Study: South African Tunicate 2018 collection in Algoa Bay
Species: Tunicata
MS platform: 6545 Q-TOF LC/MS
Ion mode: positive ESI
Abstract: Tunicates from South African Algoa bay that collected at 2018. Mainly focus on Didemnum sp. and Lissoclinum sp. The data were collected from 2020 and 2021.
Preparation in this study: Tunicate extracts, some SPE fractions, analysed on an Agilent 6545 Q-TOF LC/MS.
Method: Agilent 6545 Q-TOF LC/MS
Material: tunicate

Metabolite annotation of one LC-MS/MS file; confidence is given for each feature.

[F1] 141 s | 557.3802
84.081	101 C5H10N+;
112.112	999 C7H14N+;
121.028	68 C7H5O2+;
129.139	22;
178.086	468 C10H12NO2+;
235.144	194 C13H19N2O2+;
252.171	51 C13H22N3O2+;
288.208	133 C17H26N3O+;
306.217	815 C17H28N3O2+;
539.368	35;
557.381	619 precursor
Likely formula C30H48N6O4 ([M+H]+, ion C30H49N6O4+). Estimated probability 0.99.
Structure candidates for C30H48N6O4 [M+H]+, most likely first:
0.15 O=C(NCCCNCCCNCCCCNCCCNCCCNC(=O)c1ccccc1O)c1ccccc1O (in silico)
0.05 O=C(NCCCNCCCNCCCCNCCCNCCCNC(=O)c1ccc(O)cc1)c1ccc(O)cc1 (in silico)
0.80 not listed

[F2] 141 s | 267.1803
75.044	999 C3H7O2+ (loss of C9H20O4);
87.877	21;
91.039	117 C3H7O3+ (loss of C9H20O3);
97.065	94 C6H9O+ (loss of C6H18O5);
99.081	68 C6H11O+ (loss of C6H16O5);
102.055	31;
113.059	79 C6H9O2+ (loss of C6H18O4);
115.075	245 C6H11O2+ (loss of C6H16O4);
117.091	102 C6H13O2+ (loss of C6H14O4);
133.086	891 C6H13O3+ (loss of C6H14O3);
151.096	25;
173.117	97 C9H17O3+ (loss of C3H10O3);
191.128	136 C9H19O4+ (loss of C3H8O2);
208.133	77;
209.077	24;
209.138	49 C9H21O5+ (loss of C3H6O);
233.862	20;
267.181	191 precursor
Likely formula C12H26O6 ([M+H]+, ion C12H27O6+). Estimated probability 0.99.
Structure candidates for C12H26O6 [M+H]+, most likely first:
0.17 1-[2,3-bis(2-hydroxypropoxy)propoxy]propan-2-ol, CC(O)COCC(COCC(C)O)OCC(C)O
0.07 CC(O)COCC(O)COCC(C)OCC(C)O (in silico)
0.04 3-[2,3-bis(3-hydroxypropoxy)propoxy]propan-1-ol, OCCCOCC(COCCCO)OCCCO
0.04 2-[2,3-bis(2-hydroxypropoxy)propoxy]propan-1-ol, CC(O)COCC(COC(C)CO)OCC(C)O
0.68 not listed

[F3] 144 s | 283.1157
111.005	9 C3H4NaO3+ (loss of C9H16O3);
139.037	90 C5H8NaO3+ (loss of C7H12O3);
177.088	20 C9H14NaO2+ (loss of C3H6O4);
195.099	184 C9H16NaO3+ (loss of C3H4O3);
209.079	11 C9H14NaO4+ (loss of C3H6O2);
225.109	23 C10H18NaO4+ (loss of C2H2O2);
237.110	33 C11H18NaO4+ (loss of CH2O2);
247.094	6;
265.105	54 C12H18NaO5+ (loss of H2O);
265.141	8;
283.116	999 precursor
Likely formula C12H20O6 ([M+Na]+, ion C12H20NaO6+). Estimated probability 0.91.

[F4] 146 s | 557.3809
84.081	101 C5H10N+;
112.112	999 C7H14N+;
121.028	92 C7H5O2+;
129.139	24;
178.086	423 C10H12NO2+;
191.117	21;
235.144	221 C13H19N2O2+;
252.169	40;
288.207	130 C17H26N3O+;
306.217	837 C17H28N3O2+;
437.358	20;
539.369	38;
557.380	612 precursor
Likely formula C30H48N6O4 ([M+H]+, ion C30H49N6O4+). Estimated probability 0.99.
Structure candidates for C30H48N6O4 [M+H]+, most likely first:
0.15 O=C(NCCCNCCCNCCCCNCCCNCCCNC(=O)c1ccccc1O)c1ccccc1O (in silico)
0.05 O=C(NCCCNCCCNCCCCNCCCNCCCNC(=O)c1ccc(O)cc1)c1ccc(O)cc1 (in silico)
0.80 not listed

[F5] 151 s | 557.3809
84.081	95 C5H10N+;
112.112	999 C7H14N+;
121.028	73 C7H5O2+;
129.139	28;
178.086	438 C10H12NO2+;
235.144	230 C13H19N2O2+;
252.170	47 C13H22N3O2+;
288.207	144 C17H26N3O+;
306.217	883 C17H28N3O2+;
437.360	22;
539.368	34;
557.380	601 precursor
Likely formula C30H48N6O4 ([M+H]+, ion C30H49N6O4+). Estimated probability 0.99.
Structure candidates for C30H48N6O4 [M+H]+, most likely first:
0.15 O=C(NCCCNCCCNCCCCNCCCNCCCNC(=O)c1ccccc1O)c1ccccc1O (in silico)
0.05 O=C(NCCCNCCCNCCCCNCCCNCCCNC(=O)c1ccc(O)cc1)c1ccc(O)cc1 (in silico)
0.80 not listed

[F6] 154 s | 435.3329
95.085	44 C7H11+;
112.112	49 C7H14N+;
121.028	157 C7H5O2+;
170.154	959 C10H20NO+;
178.086	999 C10H12NO2+;
241.227	770 C14H29N2O+ (loss of C10H14N2O2);
249.160	706 C14H21N2O2+ (loss of C10H22N2O);
331.172	54;
417.323	25;
435.333	611 precursor
Likely formula C24H42N4O3 ([M+H]+, ion C24H43N4O3+). Likely class: Benzene and substituted derivatives. Estimated probability 0.99.
Structure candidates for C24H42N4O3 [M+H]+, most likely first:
0.21 CCCCCCC(=O)NCCCNCCCCNCCCNC(=O)c1ccc(O)cc1 (in silico)
0.79 not listed

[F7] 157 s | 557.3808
84.081	103 C5H10N+;
112.112	999 C7H14N+;
121.028	87 C7H5O2+;
178.086	453 C10H12NO2+;
235.144	231 C13H19N2O2+;
252.170	43 C13H22N3O2+;
288.207	133 C17H26N3O+;
306.217	831 C17H28N3O2+;
539.370	35;
557.381	531 precursor
Likely formula C30H48N6O4 ([M+H]+, ion C30H49N6O4+). Estimated probability 0.99.
Structure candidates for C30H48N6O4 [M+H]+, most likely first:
0.15 O=C(NCCCNCCCNCCCCNCCCNCCCNC(=O)c1ccccc1O)c1ccccc1O (in silico)
0.05 O=C(NCCCNCCCNCCCCNCCCNCCCNC(=O)c1ccc(O)cc1)c1ccc(O)cc1 (in silico)
0.80 not listed

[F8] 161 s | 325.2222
75.044	853 C3H7O2+;
91.039	79 C3H7O3+;
97.065	155 C6H9O+;
99.080	131 C6H11O+;
113.059	145 C6H9O2+;
115.075	376 C6H11O2+;
117.091	266 C6H13O2+;
133.086	999 C6H13O3+ (loss of C9H20O4);
173.118	246 C9H17O3+ (loss of C6H16O4);
191.128	219 C9H19O4+ (loss of C6H14O3);
195.062	140;
209.136	56;
223.971	89;
265.981	54;
267.120	64;
307.114	70;
307.149	74;
325.225	112 precursor
Likely formula C15H32O7 ([M+H]+, ion C15H33O7+). Estimated probability 0.95.
Structure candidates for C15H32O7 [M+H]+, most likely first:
0.12 CC(O)COCC(COCC(C)OCC(C)O)OCC(C)O
0.05 CC(O)COC(C)COCC(O)COC(C)COC(C)CO
0.83 not listed
